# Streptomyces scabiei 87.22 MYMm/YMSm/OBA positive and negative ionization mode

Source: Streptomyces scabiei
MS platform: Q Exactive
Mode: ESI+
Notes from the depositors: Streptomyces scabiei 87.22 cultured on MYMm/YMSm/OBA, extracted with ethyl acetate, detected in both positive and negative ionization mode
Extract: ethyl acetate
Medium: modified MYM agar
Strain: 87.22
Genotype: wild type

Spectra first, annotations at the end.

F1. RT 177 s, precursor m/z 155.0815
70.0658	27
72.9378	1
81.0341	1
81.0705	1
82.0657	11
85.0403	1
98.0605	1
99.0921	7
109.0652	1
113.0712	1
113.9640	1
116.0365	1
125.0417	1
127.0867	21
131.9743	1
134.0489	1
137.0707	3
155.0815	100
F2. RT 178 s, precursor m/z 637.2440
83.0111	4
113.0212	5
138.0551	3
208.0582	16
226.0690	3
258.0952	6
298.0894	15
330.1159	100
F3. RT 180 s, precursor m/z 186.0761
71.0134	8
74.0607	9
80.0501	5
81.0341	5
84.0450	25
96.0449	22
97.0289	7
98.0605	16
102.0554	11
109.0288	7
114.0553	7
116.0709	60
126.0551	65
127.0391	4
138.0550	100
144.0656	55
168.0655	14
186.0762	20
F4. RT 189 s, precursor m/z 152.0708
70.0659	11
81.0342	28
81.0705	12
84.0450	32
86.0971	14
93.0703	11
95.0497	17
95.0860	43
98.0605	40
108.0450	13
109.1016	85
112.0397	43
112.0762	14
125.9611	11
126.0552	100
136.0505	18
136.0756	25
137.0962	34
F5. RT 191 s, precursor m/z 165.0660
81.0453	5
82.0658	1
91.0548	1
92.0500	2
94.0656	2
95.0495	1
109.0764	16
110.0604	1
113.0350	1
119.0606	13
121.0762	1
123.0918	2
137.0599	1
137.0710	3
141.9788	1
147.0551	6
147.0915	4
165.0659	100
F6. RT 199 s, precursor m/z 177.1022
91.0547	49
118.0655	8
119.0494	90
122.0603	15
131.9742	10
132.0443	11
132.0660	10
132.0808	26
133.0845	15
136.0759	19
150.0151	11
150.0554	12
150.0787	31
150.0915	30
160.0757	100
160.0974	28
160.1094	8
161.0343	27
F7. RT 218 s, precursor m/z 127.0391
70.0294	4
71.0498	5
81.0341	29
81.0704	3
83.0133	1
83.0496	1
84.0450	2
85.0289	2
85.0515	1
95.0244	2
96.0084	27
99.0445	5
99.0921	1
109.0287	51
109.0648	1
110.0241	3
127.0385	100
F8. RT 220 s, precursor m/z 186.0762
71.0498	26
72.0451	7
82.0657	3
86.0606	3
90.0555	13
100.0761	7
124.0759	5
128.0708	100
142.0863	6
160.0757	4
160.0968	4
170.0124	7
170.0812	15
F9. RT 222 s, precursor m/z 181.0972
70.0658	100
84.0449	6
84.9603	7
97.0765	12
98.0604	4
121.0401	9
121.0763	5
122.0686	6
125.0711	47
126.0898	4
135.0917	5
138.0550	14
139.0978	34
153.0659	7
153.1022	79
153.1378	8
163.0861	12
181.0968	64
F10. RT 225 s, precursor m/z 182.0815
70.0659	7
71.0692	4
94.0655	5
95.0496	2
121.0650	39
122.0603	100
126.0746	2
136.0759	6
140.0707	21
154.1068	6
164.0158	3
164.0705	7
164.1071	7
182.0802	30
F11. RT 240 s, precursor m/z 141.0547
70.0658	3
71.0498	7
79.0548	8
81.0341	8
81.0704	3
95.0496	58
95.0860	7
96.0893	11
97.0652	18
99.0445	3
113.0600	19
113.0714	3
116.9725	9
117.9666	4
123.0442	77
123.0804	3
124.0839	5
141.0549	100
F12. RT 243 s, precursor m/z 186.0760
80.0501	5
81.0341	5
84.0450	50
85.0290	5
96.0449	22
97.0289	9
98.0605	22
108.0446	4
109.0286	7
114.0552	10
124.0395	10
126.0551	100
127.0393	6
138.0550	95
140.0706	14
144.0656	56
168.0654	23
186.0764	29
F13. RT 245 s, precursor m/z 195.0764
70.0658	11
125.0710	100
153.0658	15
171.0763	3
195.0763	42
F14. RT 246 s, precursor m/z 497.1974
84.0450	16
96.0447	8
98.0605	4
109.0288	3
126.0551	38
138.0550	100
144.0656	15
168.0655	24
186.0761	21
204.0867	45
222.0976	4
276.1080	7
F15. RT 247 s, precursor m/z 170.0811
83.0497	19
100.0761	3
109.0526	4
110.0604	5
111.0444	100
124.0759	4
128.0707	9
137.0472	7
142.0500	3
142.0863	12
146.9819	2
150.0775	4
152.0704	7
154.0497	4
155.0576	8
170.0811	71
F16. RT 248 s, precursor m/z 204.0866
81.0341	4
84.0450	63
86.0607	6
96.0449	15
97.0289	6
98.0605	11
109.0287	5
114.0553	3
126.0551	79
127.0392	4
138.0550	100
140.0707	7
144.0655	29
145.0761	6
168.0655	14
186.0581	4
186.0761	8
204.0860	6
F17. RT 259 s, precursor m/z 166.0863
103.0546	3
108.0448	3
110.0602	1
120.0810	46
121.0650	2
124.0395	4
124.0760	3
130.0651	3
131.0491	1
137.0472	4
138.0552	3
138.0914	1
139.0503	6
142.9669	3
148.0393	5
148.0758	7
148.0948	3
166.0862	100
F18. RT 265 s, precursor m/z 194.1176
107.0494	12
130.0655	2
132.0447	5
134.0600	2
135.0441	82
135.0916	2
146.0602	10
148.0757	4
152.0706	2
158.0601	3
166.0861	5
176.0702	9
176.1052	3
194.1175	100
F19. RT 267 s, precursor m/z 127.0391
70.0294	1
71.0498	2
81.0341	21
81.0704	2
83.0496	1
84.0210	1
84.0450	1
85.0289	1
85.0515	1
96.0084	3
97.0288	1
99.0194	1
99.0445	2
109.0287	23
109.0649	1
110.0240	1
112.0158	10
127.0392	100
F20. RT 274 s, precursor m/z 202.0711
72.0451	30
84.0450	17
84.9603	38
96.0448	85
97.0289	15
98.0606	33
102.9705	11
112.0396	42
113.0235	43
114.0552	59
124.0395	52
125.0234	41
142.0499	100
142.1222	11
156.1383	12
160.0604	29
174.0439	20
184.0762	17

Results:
F1 (155.0815): [M+H]+ of C7H10N2O2: Cyclo-prolylglycine, O=C1NCC(=O)N2CCCC12, or an isomer much like it. Likely class: Carboxylic acids and derivatives.
Chance of each structure for C7H10N2O2 [M+H]+: Cyclo-prolylglycine, O=C1NCC(=O)N2CCCC12 (90%); none of these (10%)
Annotated peaks: 155.0815 precursor; 137.0707 C7H9N2O+; 127.0867 C6H11N2O+; 99.0921 C5H11N2+; 98.0605 C5H8NO+; 85.0403 C3H5N2O+; 82.0657 C5H8N+; 70.0658 C4H8N+
F2 (637.2440): The ion is C24H42N2NaO16+. Likely class: Organooxygen compounds.
Annotated peaks: 330.1159 C12H21NNaO8+; 298.0894 C11H17NNaO7+; 258.0952 C9H17NNaO6+; 208.0582 C8H11NNaO4+; 113.0212 C3H6NaO3+; 83.0111 C2H4NaO2+
F3 (186.0761): The ion is C8H12NO4+. Likely class: Organooxygen compounds.
Annotated peaks: 186.0762 precursor; 168.0655 C8H10NO3+; 144.0656 C6H10NO3+; 138.0550 C7H8NO2+; 127.0391 C6H7O3+; 126.0551 C6H8NO2+; 116.0709 C5H10NO2+; 114.0553 C5H8NO2+; 109.0288 C6H5O2+; 102.0554 C4H8NO2+; 98.0605 C5H8NO+; 97.0289 C5H5O2+; 96.0449 C5H6NO+; 84.0450 C4H6NO+; 81.0341 C5H5O+; 80.0501 C5H6N+; 74.0607 C3H8NO+; 71.0134 C3H3O2+
F4 (152.0708): The ion is C8H10NO2+.
Annotated peaks: 126.0552 C6H8NO2+; 112.0397 C5H6NO2+; 108.0450 C6H6NO+; 98.0605 C5H8NO+; 95.0497 C6H7O+; 93.0703 C7H9+; 84.0450 C4H6NO+; 81.0705 C6H9+; 81.0342 C5H5O+; 70.0659 C4H8N+
F5 (165.0660): The ion is C8H9N2O2+.
Annotated peaks: 165.0659 precursor; 147.0551 C8H7N2O+; 137.0710 C7H9N2O+; 121.0762 C7H9N2+; 119.0606 C7H7N2+; 113.0350 C4H5N2O2+; 110.0604 C6H8NO+; 109.0764 C6H9N2+; 95.0495 C6H7O+; 94.0656 C6H8N+; 92.0500 C6H6N+; 91.0548 C7H7+; 82.0658 C5H8N+; 81.0453 C4H5N2+
F6 (177.1022): Likely formula C10H12N2O ([M+H]+, ion C10H13N2O+).
Annotated peaks: 160.0757 C10H10NO+; 150.0915 C9H12NO+; 150.0787 C8H10N2O+•; 136.0759 C8H10NO+; 132.0808 C9H10N+; 132.0443 C8H6NO+; 122.0603 C7H8NO+; 119.0494 C8H7O+; 118.0655 C8H8N+; 91.0547 C7H7+
F7 (127.0391): The ion is C6H7O3+.
Annotated peaks: 127.0385 precursor; 109.0287 C6H5O2+; 99.0445 C5H7O2+; 85.0289 C4H5O2+; 81.0341 C5H5O+; 71.0498 C4H7O+
F8 (186.0762): The ion is C8H12NO4+.
Annotated peaks: 142.0863 C7H12NO2+; 128.0708 C6H10NO2+; 124.0759 C7H10NO+; 100.0761 C5H10NO+; 90.0555 C3H8NO2+; 72.0451 C3H6NO+; 71.0498 C4H7O+
F9 (181.0972): The ion is C9H13N2O2+.
Annotated peaks: 181.0968 precursor; 163.0861 C9H11N2O+; 153.1022 C8H13N2O+; 153.0659 C7H9N2O2+; 138.0550 C7H8NO2+; 135.0917 C8H11N2+; 125.0711 C6H9N2O+; 121.0763 C7H9N2+; 121.0401 C6H5N2O+; 98.0604 C5H8NO+; 97.0765 C5H9N2+; 84.0449 C4H6NO+; 70.0658 C4H8N+
F10 (182.0815): Likely formula C9H11NO3 ([M+H]+, ion C9H12NO3+).
Annotated peaks: 182.0802 precursor; 164.0705 C9H10NO2+; 140.0707 C7H10NO2+; 136.0759 C8H10NO+; 122.0603 C7H8NO+; 121.0650 C8H9O+; 94.0655 C6H8N+; 70.0659 C4H8N+
F11 (141.0547): Likely formula C7H8O3 ([M+H]+, ion C7H9O3+).
Annotated peaks: 141.0549 precursor; 123.0442 C7H7O2+; 113.0600 C6H9O2+; 97.0652 C6H9O+; 95.0496 C6H7O+; 81.0341 C5H5O+; 79.0548 C6H7+; 71.0498 C4H7O+
F12 (186.0760): The ion is C8H12NO4+. Likely class: Organooxygen compounds. Co-elutes with F14, which gives this ion as a fragment: possibly formed in the source.
Annotated peaks: 186.0764 precursor; 168.0654 C8H10NO3+; 144.0656 C6H10NO3+; 140.0706 C7H10NO2+; 138.0550 C7H8NO2+; 127.0393 C6H7O3+; 126.0551 C6H8NO2+; 124.0395 C6H6NO2+; 114.0552 C5H8NO2+; 109.0286 C6H5O2+; 108.0446 C6H6NO+; 98.0605 C5H8NO+; 97.0289 C5H5O2+; 96.0449 C5H6NO+; 85.0290 C4H5O2+; 84.0450 C4H6NO+; 81.0341 C5H5O+; 80.0501 C5H6N+
F13 (195.0764): The ion is C9H11N2O3+.
Annotated peaks: 195.0763 precursor; 153.0658 C7H9N2O2+; 125.0710 C6H9N2O+; 70.0658 C4H8N+
F14 (497.1974): C19H32N2O13, seen as [M+H]+. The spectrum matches (NAG)(NAM)-None, CC(=O)NC1C(OC2C(CO)OC(O)C(NC(C)=O)C2OC(C)C(=O)O)OC(CO)C(O)C1O (MSI level 2). Compound class: Organic oxygen compounds > Organooxygen compounds.
Annotated peaks: 276.1080 C11H18NO7+; 204.0867 C8H14NO5+ HexNAc oxonium; 186.0761 C8H12NO4+; 168.0655 C8H10NO3+; 144.0656 C6H10NO3+; 138.0550 C7H8NO2+; 126.0551 C6H8NO2+; 98.0605 C5H8NO+; 84.0450 C4H6NO+
F15 (170.0811): The ion is C8H12NO3+.
Annotated peaks: 170.0811 precursor; 152.0704 C8H10NO2+; 142.0863 C7H12NO2+; 128.0707 C6H10NO2+; 111.0444 C6H7O2+; 110.0604 C6H8NO+; 83.0497 C5H7O+
F16 (204.0866): The ion is C8H14NO5+. Likely class: Organooxygen compounds. Possibly formed in the source.
Annotated peaks: 204.0860 precursor; 186.0761 C8H12NO4+; 168.0655 C8H10NO3+; 144.0655 C6H10NO3+; 140.0707 C7H10NO2+; 138.0550 C7H8NO2+; 126.0551 C6H8NO2+; 109.0287 C6H5O2+; 98.0605 C5H8NO+; 97.0289 C5H5O2+; 96.0449 C5H6NO+; 86.0607 C4H8NO+; 84.0450 C4H6NO+
F17 (166.0863): The ion is C9H12NO2+.
Annotated peaks: 166.0862 precursor; 148.0758 C9H10NO+; 138.0552 C7H8NO2+; 130.0651 C9H8N+; 124.0760 C7H10NO+; 124.0395 C6H6NO2+; 121.0650 C8H9O+; 120.0810 C8H10N+; 108.0448 C6H6NO+; 103.0546 C8H7+
F18 (194.1176): The ion is C11H16NO2+.
Chance of each structure: isoproterenol, CC(C)NCC(O)c1ccc(O)c(O)c1 as [M+H-H2O]+ (14%); 2-phenyl-2-(propan-2-ylamino)acetic acid, CC(C)NC(C(=O)O)c1ccccc1 as [M+H]+ (6%); (4-carboxyphenyl)methyl-trimethylazanium, C[N+](C)(C)Cc1ccc(C(=O)O)cc1 as [M]+ (5%); 2-phenyl-2-(propylamino)acetic acid, CCCNC(C(=O)O)c1ccccc1 as [M+H]+ (4%); none of these (71%)
Annotated peaks: 194.1175 precursor; 166.0861 C9H12NO2+; 148.0757 C9H10NO+; 146.0602 C9H8NO+; 135.0441 C8H7O2+; 132.0447 C8H6NO+; 107.0494 C7H7O+
F19 (127.0391): The ion is C6H7O3+.
Annotated peaks: 127.0392 precursor; 112.0158 C5H4O3+•; 109.0287 C6H5O2+; 99.0445 C5H7O2+; 97.0288 C5H5O2+; 81.0341 C5H5O+; 71.0498 C4H7O+
F20 (202.0711): The ion is C8H12NO5+.
Chance of each structure: CC(=O)NC1C(=O)OC(CO)C(O)C1O as [M+H-H2O]+ (22%); CC(=O)NC1=CC(O)C(CO)OC1=O as [M+H]+ (12%); CC(=O)NC1C2OCC(O2)C2OC12O as [M+H]+ (5%); none of these (61%)
Annotated peaks: 160.0604 C6H10NO4+; 142.0499 C6H8NO3+; 125.0234 C6H5O3+; 124.0395 C6H6NO2+; 114.0552 C5H8NO2+; 113.0235 C5H5O3+; 112.0396 C5H6NO2+; 98.0606 C5H8NO+; 97.0289 C5H5O2+; 96.0448 C5H6NO+; 84.0450 C4H6NO+; 72.0451 C3H6NO+
